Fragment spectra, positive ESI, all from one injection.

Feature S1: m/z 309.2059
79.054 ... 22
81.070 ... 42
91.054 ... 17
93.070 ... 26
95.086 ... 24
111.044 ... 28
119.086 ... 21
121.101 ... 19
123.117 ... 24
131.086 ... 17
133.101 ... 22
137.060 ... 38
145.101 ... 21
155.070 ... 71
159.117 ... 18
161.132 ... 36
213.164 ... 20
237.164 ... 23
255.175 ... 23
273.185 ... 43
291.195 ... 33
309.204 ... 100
No confident match or formula. Retention 187 s.

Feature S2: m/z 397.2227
81.070 ... 15 "C6H9+"
83.049 ... 10 "C5H7O+"
93.070 ... 24 "C7H9+"
95.086 ... 20 "C7H11+"
107.086 ... 13 "C8H11+"
109.101 ... 16 "C8H13+"
121.101 ... 40 "C9H13+"
123.080 ... 12 "C8H11O+"
135.117 ... 13 "C10H15+"
139.039 ... 43 "C7H7O3+"
145.101 ... 13 "C11H13+"
151.075 ... 13 "C9H11O2+"
163.112 ... 18 "C11H15O+"
167.070 ... 14 "C9H11O3+"
179.070 ... 87 "C10H11O3+"
181.086 ... 39 "C10H13O3+"
207.065 ... 30 "C11H11O4+"
223.097 ... 100 "C12H15O4+"
343.191 ... 21 "C21H27O4+"
361.201 ... 57 "C21H29O5+"
379.211 ... 29 "C21H31O6+"
397.222 ... 11 "C21H33O7+ (precursor)"
Composition C21H33O7+; not identified further. Retention 190 s.

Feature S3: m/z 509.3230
85.065 ... 17 "C5H9O+"
85.076 ... 6 "C4H9N2+"
86.060 ... 15 "C4H8NO+"
95.049 ... 12 "C6H7O+"
113.060 ... 77 "C6H9O2+"
114.055 ... 6 "C5H8NO2+"
128.071 ... 14 "C6H10NO2+"
143.081 ... 8 "C6H11N2O2+"
145.097 ... 9 "C6H13N2O2+"
146.081 ... 7 "C6H12NO3+"
159.117 ... 10 "C12H15+"
234.185 ... 7 "C15H24NO+"
252.196 ... 23 "C15H26NO2+"
302.211 ... 5 "C19H28NO2+"
304.227 ... 13 "C19H30NO2+"
361.250 ... 7 "C21H33N2O3+"
362.233 ... 17 "C21H32NO4+"
364.248 ... 21 "C21H34NO4+"
379.259 ... 22 "C21H35N2O4+"
397.270 ... 29 "C21H37N2O5+"
491.312 ... 21 "C27H43N2O6+"
509.323 ... 100 "C27H45N2O7+ (precursor)"
Ion C27H45N2O7+, likely [M+H]+ of C27H44N2O7; structure open. Retention 185 s.

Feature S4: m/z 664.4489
87.044 ... 15 "C4H7O2+"
89.060 ... 100 "C4H9O2+"
101.060 ... 8 "C5H9O2+"
103.075 ... 15 "C5H11O2+"
129.091 ... 3
131.070 ... 4
133.086 ... 62 "C6H13O3+"
147.102 ... 17 "C7H15O3+"
177.112 ... 12 "C8H17O4+"
191.128 ... 7 "C9H19O4+"
221.138 ... 3
Ion C30H66NO14+, likely [M+NH4]+ of C30H62O14; structure open. Likely class: Organooxygen compounds. Retention 186 s.

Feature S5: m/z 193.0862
91.054 ... 5 "C7H7+"
147.080 ... 25 "C10H11O+"
175.075 ... 100 "C11H11O2+"
193.086 ... 35 "C11H13O3+ (precursor)"
Ion C11H13O3+, likely [M+H]+ of C11H12O3; structure open. Retention 195 s.
Candidates for C11H12O3 [M+H]+, with the chance of each: 5-Methylmellein, Cc1ccc(O)c2c1CC(C)OC2=O, p=13%; 8-methoxy-3-methyl-3,4-dihydro-1H-2-benzopyran-1-one, COc1cccc2c1C(=O)OC(C)C2, p=13%; 8-hydroxy-3,7-dimethyl-3,4-dihydroisochromen-1-one, Cc1ccc2c(c1O)C(=O)OC(C)C2, p=5%; 8-hydroxy-3,6-dimethyl-3,4-dihydroisochromen-1-one, Cc1cc(O)c2c(c1)CC(C)OC2=O, p=5%; something else, p=64%

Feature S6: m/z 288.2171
81.070 ... 6 "C6H9+"
107.086 ... 7 "C8H11+"
109.101 ... 6 "C8H13+"
119.086 ... 5 "C9H11+"
127.112 ... 40 "C8H15O+"
133.102 ... 5 "C10H13+"
135.081 ... 6 "C9H11O+"
145.101 ... 10 "C11H13+"
147.117 ... 5 "C11H15+"
149.096 ... 14 "C10H13O+"
157.101 ... 5 "C12H13+"
159.117 ... 7 "C12H15+"
161.096 ... 24
175.112 ... 7 "C12H15O+"
175.148 ... 5 "C13H19+"
179.143 ... 24 "C12H19O+"
189.164 ... 5 "C14H21+"
199.148 ... 15 "C15H19+"
217.159 ... 100 "C15H21O+"
235.170 ... 35 "C15H23O2+"
253.143 ... 5
253.180 ... 64 "C15H25O3+"
Ion C15H30NO4+, likely [M+NH4]+ of C15H26O4; structure open. Likely class: Prenol lipids. Retention 193 s.

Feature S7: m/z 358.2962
79.054 ... 5 "C6H7+"
81.070 ... 18 "C6H9+"
93.070 ... 8 "C7H9+"
95.086 ... 14 "C7H11+"
105.070 ... 7 "C8H9+"
107.085 ... 10 "C8H11+"
109.101 ... 11 "C8H13+"
119.086 ... 8 "C9H11+"
121.101 ... 10 "C9H13+"
133.101 ... 6 "C10H13+"
135.117 ... 6 "C10H15+"
145.101 ... 6 "C11H13+"
147.117 ... 6 "C11H15+"
149.133 ... 5 "C11H17+"
201.163 ... 6
233.154 ... 5
262.253 ... 21 "C18H32N+"
280.263 ... 20 "C18H34NO+"
304.263 ... 14 "C20H34NO+"
322.274 ... 100 "C20H36NO2+"
340.285 ... 52 "C20H38NO3+"
358.296 ... 18 "C20H40NO4+ (precursor)"
Composition C20H40NO4+; not identified further. Retention 197 s.

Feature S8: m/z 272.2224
95.086 ... 14 "C7H11+"
105.070 ... 8 "C8H9+"
107.086 ... 8 "C8H11+"
109.101 ... 9 "C8H13+"
113.096 ... 16 "C7H13O+"
119.086 ... 13 "C9H11+"
121.101 ... 7 "C9H13+"
125.096 ... 10 "C8H13O+"
143.107 ... 16 "C8H15O2+"
145.101 ... 33 "C11H13+"
159.117 ... 14 "C12H15+"
161.133 ... 12 "C12H17+"
165.128 ... 10
175.148 ... 10 "C13H19+"
177.128 ... 7 "C12H17O+"
189.164 ... 25 "C14H21+"
191.143 ... 10 "C13H19O+"
201.164 ... 27 "C15H21+"
207.174 ... 48 "C14H23O+"
219.175 ... 82 "C15H23O+"
237.185 ... 100 "C15H25O2+"
272.223 ... 10 "C15H30NO3+ (precursor)"
Ion C15H30NO3+, likely [M+NH4]+ of C15H26O3; structure open. Retention 212 s.

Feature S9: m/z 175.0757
81.070 ... 8
91.054 ... 80 "C7H7+"
95.086 ... 7
105.070 ... 19 "C8H9+"
107.049 ... 10 "C7H7O+"
107.086 ... 5
115.054 ... 14 "C9H7+"
117.070 ... 18 "C9H9+"
119.050 ... 5 "C8H7O+"
119.086 ... 45 "C9H11+"
121.065 ... 4
132.057 ... 22 "C9H8O+•"
133.065 ... 9 "C9H9O+"
133.101 ... 28
135.081 ... 4
145.065 ... 6 "C10H9O+"
147.081 ... 100 "C10H11O+"
147.117 ... 9
157.102 ... 14
160.052 ... 15 "C10H8O2+•"
160.088 ... 14
175.076 ... 72 "C11H11O2+ (precursor)"
Composition C11H11O2+; not identified further. Retention 185 s.

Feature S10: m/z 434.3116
81.070 ... 9 "C6H9+"
84.045 ... 12 "C4H6NO+"
89.060 ... 5 "C4H9O2+"
93.070 ... 5 "C7H9+"
95.086 ... 12 "C7H11+"
102.055 ... 12 "C4H8NO2+"
109.101 ... 5 "C8H13+"
121.101 ... 7 "C9H13+"
135.117 ... 5 "C10H15+"
243.211 ... 7
260.237 ... 23
261.221 ... 7
278.248 ... 31
296.260 ... 8 "C18H34NO2+"
302.248 ... 7 "C20H32NO+"
320.259 ... 23 "C20H34NO2+"
338.269 ... 100 "C20H36NO3+"
356.280 ... 27 "C20H38NO4+"
374.290 ... 5 "C20H40NO5+"
380.279 ... 24 "C22H38NO4+"
398.291 ... 31 "C22H40NO5+"
416.300 ... 10 "C22H42NO6+"
Ion C22H44NO7+, likely [M+H]+ of C22H43NO7; structure open. Retention 196 s.

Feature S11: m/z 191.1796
79.054 ... 4 "C6H7+"
81.070 ... 15 "C6H9+"
83.086 ... 10 "C6H11+"
91.055 ... 3
93.070 ... 21 "C7H9+"
95.086 ... 48 "C7H11+"
97.101 ... 13 "C7H13+"
105.070 ... 2
107.086 ... 39 "C8H11+"
109.101 ... 36 "C8H13+"
121.101 ... 57 "C9H13+"
123.117 ... 6 "C9H15+"
135.117 ... 77 "C10H15+"
139.077 ... 6
147.075 ... 5
148.083 ... 57
149.133 ... 14 "C11H17+"
150.079 ... 3
157.088 ... 11
159.084 ... 2
163.148 ... 2
191.180 ... 100 "C14H23+ (precursor)"
Composition C14H23+; not identified further. Retention 207 s.

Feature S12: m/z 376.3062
79.054 ... 3
81.070 ... 10 "C6H9+"
83.086 ... 3
91.054 ... 3
93.070 ... 6 "C7H9+"
95.086 ... 10 "C7H11+"
102.055 ... 3
107.086 ... 5 "C8H11+"
109.101 ... 6 "C8H13+"
119.086 ... 3
121.101 ... 7 "C9H13+"
123.117 ... 3
133.101 ... 3
135.117 ... 5 "C10H15+"
149.133 ... 3
245.226 ... 3
262.253 ... 16 "C18H32N+"
280.264 ... 16 "C18H34NO+"
304.264 ... 13 "C20H34NO+"
322.274 ... 100 "C20H36NO2+"
340.285 ... 75 "C20H38NO3+"
358.295 ... 11 "C20H40NO4+"
Composition C20H42NO5+; not identified further. Retention 201 s.

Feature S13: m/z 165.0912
79.054 ... 2
91.054 ... 19 "C7H7+"
93.070 ... 4 "C7H9+"
105.070 ... 6 "C8H9+"
109.065 ... 2
109.101 ... 6 "C8H13+"
117.070 ... 6 "C9H9+"
119.086 ... 100 "C9H11+"
121.101 ... 5 "C9H13+"
137.096 ... 6 "C9H13O+"
147.081 ... 91 "C10H11O+"
165.091 ... 35 "C10H13O2+ (precursor)"
Composition C10H13O2+; not identified further. Retention 212 s.

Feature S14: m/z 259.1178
81.070 ... 11 "C6H9+"
87.044 ... 100 "C4H7O2+"
95.086 ... 10 "C7H11+"
107.086 ... 10 "C8H11+"
109.101 ... 11 "C8H13+"
119.086 ... 10 "C9H11+"
135.117 ... 7 "C10H15+"
143.086 ... 9 "C11H11+"
145.101 ... 24 "C11H13+"
155.070 ... 57 "C8H11O3+"
157.102 ... 14
159.117 ... 7
171.117 ... 7
173.081 ... 12 "C8H13O4+"
185.133 ... 9
199.111 ... 8
199.148 ... 23
213.164 ... 8
241.159 ... 14
243.920 ... 6
259.121 ... 6
Composition C12H19O6+; not identified further. Another ion of the same compound would help confirm this. Retention 207 s.

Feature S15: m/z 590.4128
87.044 ... 13 "C4H7O2+"
89.060 ... 100 "C4H9O2+"
101.060 ... 13 "C5H9O2+"
103.075 ... 30 "C5H11O2+"
129.091 ... 3
131.071 ... 2
133.086 ... 48 "C6H13O3+"
145.086 ... 3
147.102 ... 35 "C7H15O3+"
161.118 ... 4 "C8H17O3+"
177.112 ... 5 "C8H17O4+"
189.112 ... 3
191.128 ... 11 "C9H19O4+"
205.144 ... 5 "C10H21O4+"
235.154 ... 3
573.385 ... 3
Ion C27H60NO12+, likely [M+NH4]+ of C27H56O12; structure open. Likely class: Organooxygen compounds. Retention 192 s.

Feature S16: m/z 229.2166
81.070 ... 29 "C6H9+"
83.086 ... 34 "C6H11+"
85.065 ... 6 "C5H9O+"
85.101 ... 4 "C6H13+"
95.086 ... 35 "C7H11+"
97.101 ... 100 "C7H13+"
99.080 ... 71 "C6H11O+"
101.096 ... 4 "C6H13O+"
109.101 ... 34 "C8H13+"
111.117 ... 6 "C8H15+"
113.096 ... 10 "C7H13O+"
115.112 ... 9 "C7H15O+"
123.117 ... 65 "C9H15+"
137.133 ... 35
139.148 ... 3
141.127 ... 12 "C9H17O+"
151.148 ... 12 "C11H19+"
153.164 ... 2
193.195 ... 11 "C14H25+"
211.206 ... 23 "C14H27O+"
214.099 ... 4
229.217 ... 3 "C14H29O2+ (precursor)"
Composition C14H29O2+; not identified further. Retention 190 s.

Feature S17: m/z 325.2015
85.065 ... 27 "C5H9O+"
95.085 ... 12 "C7H11+"
119.086 ... 11 "C9H11+"
131.086 ... 34 "C10H11+"
141.070 ... 12 "C11H9+"
143.086 ... 29 "C11H11+"
145.101 ... 14 "C11H13+"
155.086 ... 10 "C12H11+"
157.101 ... 10 "C12H13+"
159.080 ... 24 "C11H11O+"
169.101 ... 24 "C13H13+"
183.117 ... 23
187.112 ... 12
215.180 ... 13 "C16H23+"
225.164 ... 58 "C17H21+"
235.149 ... 16 "C18H19+"
243.175 ... 36 "C17H23O+"
245.154 ... 15 "C16H21O2+"
253.159 ... 21 "C18H21O+"
271.170 ... 100 "C18H23O2+"
289.180 ... 36 "C18H25O3+"
307.192 ... 12
Composition C18H29O5+; not identified further. Retention 191 s.

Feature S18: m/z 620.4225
87.044 ... 12 "C4H7O2+"
89.060 ... 100 "C4H9O2+"
101.060 ... 8 "C5H9O2+"
103.075 ... 15 "C5H11O2+"
129.091 ... 3
131.071 ... 3
133.086 ... 56 "C6H13O3+"
145.086 ... 3
147.102 ... 19 "C7H15O3+"
177.112 ... 13 "C8H17O4+"
191.128 ... 9 "C9H19O4+"
235.155 ... 2
Ion C28H62NO13+, likely [M+NH4]+ of C28H58O13; structure open. Likely class: Organooxygen compounds. Retention 184 s.

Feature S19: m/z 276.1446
87.044 ... 27 "C4H7O2+"
155.070 ... 100 "C8H11O3+"
173.081 ... 21 "C8H13O4+"
241.107 ... 10 "C12H17O5+"
259.118 ... 46 "C12H19O6+"
276.144 ... 14 "C12H22NO6+ (precursor)"
Composition C12H22NO6+; not identified further. Retention 205 s.

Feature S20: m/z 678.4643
85.065 ... 2
87.044 ... 14 "C4H7O2+"
89.060 ... 100 "C4H9O2+"
101.060 ... 13 "C5H9O2+"
103.075 ... 23 "C5H11O2+"
129.091 ... 3
131.070 ... 3
133.086 ... 48 "C6H13O3+"
145.086 ... 2
147.102 ... 25 "C7H15O3+"
161.117 ... 2
177.112 ... 10 "C8H17O4+"
191.128 ... 9 "C9H19O4+"
205.144 ... 2
235.153 ... 3
293.194 ... 2
678.466 ... 2 "C31H68NO14+ (precursor)"
Ion C31H68NO14+, likely [M+NH4]+ of C31H64O14; structure open. Likely class: Organooxygen compounds. Retention 197 s.

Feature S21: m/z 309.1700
79.054 ... 9 "C6H7+"
83.049 ... 22 "C5H7O+"
85.065 ... 26 "C5H9O+"
91.054 ... 9 "C7H7+"
95.086 ... 7 "C7H11+"
119.086 ... 20 "C9H11+"
123.081 ... 7 "C8H11O+"
137.096 ... 11 "C9H13O+"
139.039 ... 90 "C7H7O3+"
151.076 ... 11 "C9H11O2+"
155.070 ... 8 "C8H11O3+"
161.096 ... 7 "C11H13O+"
167.071 ... 28 "C9H11O3+"
179.071 ... 21 "C10H11O3+"
191.107 ... 8 "C12H15O2+"
193.086 ... 38 "C11H13O3+"
207.102 ... 24 "C12H15O3+"
231.102 ... 7 "C14H15O3+"
235.097 ... 7 "C13H15O4+"
273.149 ... 38 "C17H21O3+"
291.159 ... 100 "C17H23O4+"
309.169 ... 18 "C17H25O5+ (precursor)"
Composition C17H25O5+; not identified further. Retention 201 s.

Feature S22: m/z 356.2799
79.054 ... 6 "C6H7+"
81.070 ... 8 "C6H9+"
91.054 ... 3
93.070 ... 8 "C7H9+"
95.086 ... 6 "C7H11+"
105.070 ... 3
107.086 ... 6 "C8H11+"
109.101 ... 4
119.086 ... 4 "C9H11+"
121.101 ... 8 "C9H13+"
133.101 ... 4
135.117 ... 6 "C10H15+"
159.117 ... 4
175.112 ... 9 "C12H15O+"
175.148 ... 3
217.159 ... 19
266.248 ... 6 "C17H32NO+"
278.248 ... 23 "C18H32NO+"
296.259 ... 9 "C18H34NO2+"
320.259 ... 27 "C20H34NO2+"
338.269 ... 100 "C20H36NO3+"
356.280 ... 7 "C20H38NO4+ (precursor)"
Ion C20H38NO4+, likely [M+H]+ of C20H37NO4; structure open. Retention 207 s.

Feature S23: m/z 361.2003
81.070 ... 12 "C6H9+"
83.049 ... 20 "C5H7O+"
91.054 ... 5 "C7H7+"
93.070 ... 20 "C7H9+"
95.086 ... 15 "C7H11+"
119.049 ... 5 "C8H7O+"
119.086 ... 5 "C9H11+"
121.101 ... 43 "C9H13+"
123.080 ... 9 "C8H11O+"
139.039 ... 69 "C7H7O3+"
139.112 ... 8 "C9H15O+"
151.076 ... 9 "C9H11O2+"
161.133 ... 6 "C12H17+"
163.112 ... 6 "C11H15O+"
167.071 ... 6 "C9H11O3+"
179.070 ... 57 "C10H11O3+"
181.086 ... 21 "C10H13O3+"
207.065 ... 45 "C11H11O4+"
223.097 ... 100 "C12H15O4+"
257.152 ... 6
343.191 ... 11 "C21H27O4+"
361.199 ... 17 "C21H29O5+ (precursor)"
Composition C21H29O5+; not identified further. Retention 197 s.

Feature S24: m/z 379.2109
79.054 ... 6 "C6H7+"
81.070 ... 9 "C6H9+"
83.049 ... 12 "C5H7O+"
91.054 ... 5 "C7H7+"
93.070 ... 25 "C7H9+"
95.086 ... 17 "C7H11+"
119.049 ... 5 "C8H7O+"
121.101 ... 53 "C9H13+"
123.080 ... 8 "C8H11O+"
139.039 ... 46 "C7H7O3+"
139.112 ... 7 "C9H15O+"
151.076 ... 9 "C9H11O2+"
163.112 ... 9 "C11H15O+"
167.070 ... 6 "C9H11O3+"
179.070 ... 57 "C10H11O3+"
181.086 ... 21 "C10H13O3+"
189.128 ... 5 "C13H17O+"
207.065 ... 34 "C11H11O4+"
223.097 ... 100 "C12H15O4+"
251.092 ... 6 "C13H15O5+"
343.190 ... 11 "C21H27O4+"
361.201 ... 14 "C21H29O5+"
Composition C21H31O6+; not identified further. Retention 195 s.

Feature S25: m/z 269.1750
95.086 ... 28 "C7H11+"
101.060 ... 78 "C5H9O2+"
105.070 ... 36 "C8H9+"
107.086 ... 75 "C8H11+"
111.081 ... 21 "C7H11O+"
123.117 ... 36 "C9H15+"
127.075 ... 28 "C7H11O2+"
129.055 ... 44 "C6H9O3+"
133.101 ... 24 "C10H13+"
139.075 ... 29 "C8H11O2+"
157.102 ... 15 "C12H13+"
171.117 ... 17 "C13H15+"
173.133 ... 43 "C13H17+"
175.112 ... 25 "C12H15O+"
191.143 ... 16 "C13H19O+"
193.123 ... 20 "C12H17O2+"
197.132 ... 61 "C15H17+"
209.153 ... 15 "C13H21O2+"
215.143 ... 54 "C15H19O+"
233.154 ... 100 "C15H21O2+"
251.164 ... 88 "C15H23O3+"
269.174 ... 36 "C15H25O4+ (precursor)"
Composition C15H25O4+; not identified further. Retention 199 s.

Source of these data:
Species: Eutypa lata
MS platform: Q Exactive
Preparation in this study: Fungal culture extracts analysed by LC-MS on a Q Exactive.
Extract: culture extract
Data set: Fungal siderophores with iron-addition
